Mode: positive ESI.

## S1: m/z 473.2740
strong (>30%): 213.126 [C10H17N2O3+]
medium (5-30%): 120.084 214.128 233.169 218.119 [C13H16NO2+] 116.075 261.157 [C10H21N4O4+] 216.126
weak (<5%): 211.148 [C16H19+] 247.111 [C13H15N2O3+] 391.172
Call: Ion C25H37N4O5+, likely [M+H]+ of C25H36N4O5; structure open. Class: Polypeptides. It comes off at 3.0 min.
Structure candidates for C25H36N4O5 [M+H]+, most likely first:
11% Ile-Phe-Pro-Pro, CCC(C)C(N)C(=O)NC(Cc1ccccc1)C(=O)N1CCCC1C(=O)N1CCCC1C(=O)O
11% CCC(C)C(NC(=O)C(N)Cc1ccccc1)C(=O)N1CCCC1C(=O)N1CCCC1C(=O)O (in silico)
9% CC(C)CC(NC(=O)C(N)Cc1ccccc1)C(=O)N1CCCC1C(=O)N1CCCC1C(=O)O (in silico)
69% other

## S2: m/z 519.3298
strong (>30%): 519.330 [precursor] 233.154 [C15H21O2+] 187.151 205.159 [C14H21O+] 173.134 [C13H17+] 203.143 [C14H19O+] 215.143 [C15H19O+] 159.120 175.150 [C13H19+]
medium (5-30%): 267.159 [C15H23O4+] 157.103 145.103 189.165 [C14H21+] 231.138 [C15H19O2+] 119.090 185.134 [C14H17+] 501.319 177.165 [C13H21+]
Call: Ion C30H47O7+, likely [M+H]+ of C30H46O7; structure open. It comes off at 4.1 min.

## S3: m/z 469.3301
strong (>30%): 201.165 [C15H21+] 187.150 [C14H19+] 199.150 [C15H19+] 185.134 [C14H17+] 213.165 [C16H21+] 405.313 159.119 [C12H15+] 145.104 203.145 [C14H19O+] 133.105 175.150 [C13H19+] 119.090 173.135 219.175 [C15H23O+] 107.090 121.105 161.135 189.165 [C14H21+]
Call: Composition C30H45O4+; not identified further. Class: Prenol lipids. It comes off at 4.6 min.

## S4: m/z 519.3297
strong (>30%): 187.149 [C14H19+] 185.135 [C14H17+] 205.160 [C14H21O+] 175.149 [C13H19+] 173.136 203.146 159.120 133.104
medium (5-30%): 201.128 [C14H17O+] 231.138 [C15H19O2+] 145.105 119.090 147.122 163.076 [C10H11O2+] 233.155 [C15H21O2+] 219.136 189.166 [C14H21+] 473.326 [C29H45O5+ loss of CH2O2]
Call: Composition C30H47O7+; not identified further. It comes off at 4.6 min.

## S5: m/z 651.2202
strong (>30%): 337.104
medium (5-30%): 338.103 [C16H18O8+•] 335.218
Call: Composition C36H36NaO10+; not identified further. It comes off at 5.6 min.

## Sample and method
Species: Trachymyrmex septentrionalis
Acquired on: impact
Treatment: Trichoderma sp. JKS1921
Extract: dichloromethane-methanol 2:1
Project: Trachymyrmex septentrionalis fungus garden colonized with Trichoderma sp JKS1879 JKS1921 and JKS1884
